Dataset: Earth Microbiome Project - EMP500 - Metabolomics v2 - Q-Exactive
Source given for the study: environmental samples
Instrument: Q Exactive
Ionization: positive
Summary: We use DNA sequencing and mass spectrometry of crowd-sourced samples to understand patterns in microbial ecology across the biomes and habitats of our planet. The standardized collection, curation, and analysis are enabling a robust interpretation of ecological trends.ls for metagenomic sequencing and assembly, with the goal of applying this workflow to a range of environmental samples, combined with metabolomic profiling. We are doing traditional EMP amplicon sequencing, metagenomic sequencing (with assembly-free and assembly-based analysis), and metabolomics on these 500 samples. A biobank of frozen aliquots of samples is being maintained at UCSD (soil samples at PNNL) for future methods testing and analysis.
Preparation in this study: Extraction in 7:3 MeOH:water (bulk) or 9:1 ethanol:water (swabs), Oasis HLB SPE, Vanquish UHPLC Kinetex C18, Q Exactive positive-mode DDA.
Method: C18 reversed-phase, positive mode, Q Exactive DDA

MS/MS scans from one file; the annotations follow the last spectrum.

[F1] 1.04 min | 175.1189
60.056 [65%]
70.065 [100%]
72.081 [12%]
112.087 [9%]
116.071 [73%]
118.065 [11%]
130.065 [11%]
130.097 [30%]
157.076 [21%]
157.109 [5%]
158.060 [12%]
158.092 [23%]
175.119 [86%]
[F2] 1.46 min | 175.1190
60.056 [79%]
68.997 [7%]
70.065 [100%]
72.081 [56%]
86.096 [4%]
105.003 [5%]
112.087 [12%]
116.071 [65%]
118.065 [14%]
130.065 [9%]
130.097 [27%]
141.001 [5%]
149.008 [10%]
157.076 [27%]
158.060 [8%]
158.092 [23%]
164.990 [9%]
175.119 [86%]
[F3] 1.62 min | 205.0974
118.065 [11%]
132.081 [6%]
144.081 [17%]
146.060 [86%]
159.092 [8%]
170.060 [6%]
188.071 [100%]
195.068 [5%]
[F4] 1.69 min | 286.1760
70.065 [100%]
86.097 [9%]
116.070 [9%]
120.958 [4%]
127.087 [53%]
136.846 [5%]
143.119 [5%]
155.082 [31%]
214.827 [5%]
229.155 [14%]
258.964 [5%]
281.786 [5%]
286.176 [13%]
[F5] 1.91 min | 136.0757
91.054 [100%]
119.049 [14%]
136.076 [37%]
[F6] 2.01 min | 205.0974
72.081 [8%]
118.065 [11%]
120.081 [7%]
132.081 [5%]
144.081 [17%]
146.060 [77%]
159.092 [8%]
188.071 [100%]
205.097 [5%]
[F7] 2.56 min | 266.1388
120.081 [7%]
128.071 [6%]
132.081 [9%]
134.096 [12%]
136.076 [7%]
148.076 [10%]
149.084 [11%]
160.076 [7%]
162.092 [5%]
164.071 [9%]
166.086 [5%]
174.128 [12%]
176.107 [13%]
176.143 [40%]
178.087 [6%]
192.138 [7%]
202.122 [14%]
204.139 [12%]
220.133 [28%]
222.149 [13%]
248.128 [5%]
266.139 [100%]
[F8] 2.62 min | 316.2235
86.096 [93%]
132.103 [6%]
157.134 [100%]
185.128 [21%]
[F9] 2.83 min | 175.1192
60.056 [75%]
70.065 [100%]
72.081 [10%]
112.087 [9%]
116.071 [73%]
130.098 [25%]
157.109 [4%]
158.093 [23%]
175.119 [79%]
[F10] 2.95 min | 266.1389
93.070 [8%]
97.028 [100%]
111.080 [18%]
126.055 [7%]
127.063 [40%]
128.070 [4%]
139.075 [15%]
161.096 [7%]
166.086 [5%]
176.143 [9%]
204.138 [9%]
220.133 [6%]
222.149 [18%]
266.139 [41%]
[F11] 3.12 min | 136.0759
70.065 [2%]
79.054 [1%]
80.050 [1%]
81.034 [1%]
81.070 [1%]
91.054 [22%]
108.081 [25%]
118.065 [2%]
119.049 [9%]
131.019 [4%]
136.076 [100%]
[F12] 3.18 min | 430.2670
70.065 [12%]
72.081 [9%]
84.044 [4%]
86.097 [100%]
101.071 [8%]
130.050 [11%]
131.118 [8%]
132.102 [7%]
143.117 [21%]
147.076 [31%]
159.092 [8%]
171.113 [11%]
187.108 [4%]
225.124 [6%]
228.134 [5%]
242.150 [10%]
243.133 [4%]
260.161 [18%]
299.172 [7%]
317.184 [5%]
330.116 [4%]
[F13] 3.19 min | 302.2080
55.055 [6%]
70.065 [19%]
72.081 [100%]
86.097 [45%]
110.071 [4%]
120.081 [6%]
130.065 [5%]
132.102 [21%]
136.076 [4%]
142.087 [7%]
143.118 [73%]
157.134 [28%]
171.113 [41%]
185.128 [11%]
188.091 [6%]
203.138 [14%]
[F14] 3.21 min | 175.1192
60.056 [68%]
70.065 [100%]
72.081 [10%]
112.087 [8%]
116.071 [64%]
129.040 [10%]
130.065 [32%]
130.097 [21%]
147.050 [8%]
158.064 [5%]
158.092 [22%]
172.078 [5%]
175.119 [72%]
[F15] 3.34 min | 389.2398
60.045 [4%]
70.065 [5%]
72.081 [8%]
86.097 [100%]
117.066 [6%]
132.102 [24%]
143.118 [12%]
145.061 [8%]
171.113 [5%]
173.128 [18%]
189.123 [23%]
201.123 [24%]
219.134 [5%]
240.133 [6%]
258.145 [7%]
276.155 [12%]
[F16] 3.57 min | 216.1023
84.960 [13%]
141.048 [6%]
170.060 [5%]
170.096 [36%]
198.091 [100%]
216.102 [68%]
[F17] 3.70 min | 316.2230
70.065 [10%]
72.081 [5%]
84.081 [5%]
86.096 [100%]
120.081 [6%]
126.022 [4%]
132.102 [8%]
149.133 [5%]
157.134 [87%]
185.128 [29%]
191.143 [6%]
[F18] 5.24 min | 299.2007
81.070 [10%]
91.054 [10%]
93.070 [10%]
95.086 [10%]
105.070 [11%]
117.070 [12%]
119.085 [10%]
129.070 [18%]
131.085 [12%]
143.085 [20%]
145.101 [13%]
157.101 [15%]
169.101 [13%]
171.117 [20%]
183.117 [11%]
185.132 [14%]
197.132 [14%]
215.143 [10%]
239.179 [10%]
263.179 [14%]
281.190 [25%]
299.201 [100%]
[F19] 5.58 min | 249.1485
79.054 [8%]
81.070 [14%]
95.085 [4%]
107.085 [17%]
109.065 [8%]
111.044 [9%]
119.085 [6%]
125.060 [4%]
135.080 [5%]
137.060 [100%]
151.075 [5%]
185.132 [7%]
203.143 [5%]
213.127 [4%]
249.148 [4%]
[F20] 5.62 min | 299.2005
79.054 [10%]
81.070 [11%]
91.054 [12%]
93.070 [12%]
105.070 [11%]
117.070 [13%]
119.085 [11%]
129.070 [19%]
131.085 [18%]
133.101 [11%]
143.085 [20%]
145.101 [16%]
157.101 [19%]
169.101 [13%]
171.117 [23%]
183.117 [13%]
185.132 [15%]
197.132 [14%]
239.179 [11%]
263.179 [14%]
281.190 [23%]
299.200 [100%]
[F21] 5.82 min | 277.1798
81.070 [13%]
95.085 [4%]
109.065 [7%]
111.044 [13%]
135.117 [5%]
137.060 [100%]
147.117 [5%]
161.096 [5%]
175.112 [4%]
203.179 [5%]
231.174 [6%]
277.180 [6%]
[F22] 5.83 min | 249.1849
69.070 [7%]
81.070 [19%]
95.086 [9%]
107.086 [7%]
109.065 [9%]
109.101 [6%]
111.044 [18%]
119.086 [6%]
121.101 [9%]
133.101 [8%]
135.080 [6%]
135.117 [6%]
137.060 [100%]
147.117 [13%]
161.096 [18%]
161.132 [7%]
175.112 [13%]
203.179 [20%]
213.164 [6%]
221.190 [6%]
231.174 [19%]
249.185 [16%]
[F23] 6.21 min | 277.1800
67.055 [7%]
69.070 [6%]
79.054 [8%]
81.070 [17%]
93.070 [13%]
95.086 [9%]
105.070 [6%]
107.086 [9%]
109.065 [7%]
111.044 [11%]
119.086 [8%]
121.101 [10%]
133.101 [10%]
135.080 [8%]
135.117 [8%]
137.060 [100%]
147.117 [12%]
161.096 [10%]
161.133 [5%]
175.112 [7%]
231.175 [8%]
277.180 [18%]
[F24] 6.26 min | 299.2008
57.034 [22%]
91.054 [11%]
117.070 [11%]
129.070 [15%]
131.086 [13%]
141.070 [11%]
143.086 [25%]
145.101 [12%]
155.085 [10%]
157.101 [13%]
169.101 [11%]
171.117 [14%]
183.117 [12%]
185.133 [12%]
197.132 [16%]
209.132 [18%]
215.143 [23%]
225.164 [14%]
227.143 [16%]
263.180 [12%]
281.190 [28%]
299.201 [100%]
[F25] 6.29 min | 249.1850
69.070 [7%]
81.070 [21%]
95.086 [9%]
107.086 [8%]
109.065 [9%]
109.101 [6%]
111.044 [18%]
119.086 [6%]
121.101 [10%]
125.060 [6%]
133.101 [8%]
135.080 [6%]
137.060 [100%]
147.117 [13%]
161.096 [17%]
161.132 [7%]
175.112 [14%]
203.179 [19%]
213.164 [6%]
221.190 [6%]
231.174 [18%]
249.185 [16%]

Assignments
F1 (175.1189): C6H14N4O2, seen as [M+H]+. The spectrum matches Arginine, N=C(N)NCCCC(N)C(=O)O (MSI level 2).
F2 (175.1190): Fragment formulas: 116.071 C5H10NO2+, 72.081 C4H10N+, 70.065 C4H8N+. Tentative: Arginine (C6H14N4O2, [M+H]+), N=C(N)NCCCC(N)C(=O)O, or a close isomer.
F3 (205.0974): Tryptophan, C11H12N2O2, [M+H]+, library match (level 2). SMILES NC(Cc1c[nH]c2ccccc12)C(=O)O Alternative with the same formula: O=C(O)CNCc1c[nH]c2ccccc12.
F4 (286.1760): Likely formula C13H23N3O4 ([M+H]+, ion C13H24N3O4+).
Structure candidates for C13H23N3O4 [M+H]+, most likely first: Gly-Pro-Ile, CCC(C)C(NC(=O)C1CCCN1C(=O)CN)C(=O)O (0.16); Gly-Pro-Leu, CC(C)CC(NC(=O)C1CCCN1C(=O)CN)C(=O)O (0.10); none of these (0.74)
F5 (136.0757): Ion formula C8H10NO+; adduct and structure open.
F6 (205.0974): Neutral formula C11H12N2O2 ([M+H]+); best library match Tryptophan, SMILES NC(Cc1c[nH]c2ccccc12)C(=O)O. Ambiguous: O=C(O)CNCc1c[nH]c2ccccc12 fits too.
F7 (266.1388): Ion formula C14H20NO4+; adduct and structure open. Estimated probability 1.00.
F8 (316.2235): Likely formula C15H29N3O4 ([M+H]+, ion C15H30N3O4+).
Structure candidates for C15H29N3O4 [M+H]+, most likely first: Ala-Ile-Ile, CCC(C)C(NC(=O)C(NC(=O)C(C)N)C(C)CC)C(=O)O (0.08); Ala-Ile-Leu, CCC(C)C(NC(=O)C(C)N)C(=O)NC(CC(C)C)C(=O)O (0.06); Ala-Leu-Ile, CCC(C)C(NC(=O)C(CC(C)C)NC(=O)C(C)N)C(=O)O (0.05); Ala-Leu-Leu, CC(C)CC(NC(=O)C(CC(C)C)NC(=O)C(C)N)C(=O)O (0.03); none of these (0.78)
F9 (175.1192): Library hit: Arginine; C6H14N4O2; [M+H]+; N=C(N)NCCCC(N)C(=O)O. A positional isomer or stereoisomer could give the same spectrum.
F10 (266.1389): Ion formula C14H20NO4+; adduct and structure open. Estimated probability 0.94.
F11 (136.0759): Ion formula C8H10NO+; adduct and structure open. Estimated probability 1.00.
F12 (430.2670): Fragments: 260.161 C11H22N3O4+, 147.076 C5H11N2O3+, 143.117 C7H15N2O+, 86.097 C5H12N+. Likely formula C19H35N5O6 ([M+H]+, ion C19H36N5O6+). Estimated probability 0.95.
F13 (302.2080): Peaks explained: 171.113 C8H15N2O2+, 157.134 C8H17N2O+, 143.118 C7H15N2O+, 132.102 C6H14NO2+, 86.097 C5H12N+, 72.081 C4H10N+. Likely formula C14H27N3O4 ([M+H]+, ion C14H28N3O4+). Estimated probability 0.97.
Structure candidates for C14H27N3O4 [M+H]+, most likely first: Ala-Val-Ile, CCC(C)C(NC(=O)C(NC(=O)C(C)N)C(C)C)C(=O)O (0.17); Ala-Val-Leu, CC(C)CC(NC(=O)C(NC(=O)C(C)N)C(C)C)C(=O)O (0.12); none of these (0.71)
F14 (175.1192): C6H14N4O2, [M+H]+: Arginine or an isomer (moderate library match). N=C(N)NCCCC(N)C(=O)O
F15 (389.2398): Likely formula C17H32N4O6 ([M+H]+, ion C17H33N4O6+). Likely class: Polypeptides.
F16 (216.1023): Likely formula C13H13NO2 ([M+H]+, ion C13H14NO2+).
F17 (316.2230): Likely formula C15H29N3O4 ([M+H]+, ion C15H30N3O4+). Estimated probability 0.98.
Structure candidates for C15H29N3O4 [M+H]+, most likely first: Ala-Ile-Ile, CCC(C)C(NC(=O)C(NC(=O)C(C)N)C(C)CC)C(=O)O (0.08); Ala-Ile-Leu, CCC(C)C(NC(=O)C(C)N)C(=O)NC(CC(C)C)C(=O)O (0.06); Ala-Leu-Ile, CCC(C)C(NC(=O)C(CC(C)C)NC(=O)C(C)N)C(=O)O (0.05); Ala-Leu-Leu, CC(C)CC(NC(=O)C(CC(C)C)NC(=O)C(C)N)C(=O)O (0.03); none of these (0.78)
F18 (299.2007): Ion formula C20H27O2+; adduct and structure open. Estimated probability 1.00.
F19 (249.1485): Likely formula C15H20O3 ([M+H]+, ion C15H21O3+). Estimated probability 0.79.
F20 (299.2005): Ion formula C20H27O2+; adduct and structure open.
F21 (277.1798): Ion formula C17H25O3+; adduct and structure open.
F22 (249.1849): Ion formula C16H25O2+; adduct and structure open.
F23 (277.1800): Ion formula C17H25O3+; adduct and structure open.
F24 (299.2008): Ion formula C20H27O2+; adduct and structure open. Estimated probability 1.00.
F25 (249.1850): Ion formula C16H25O2+; adduct and structure open.
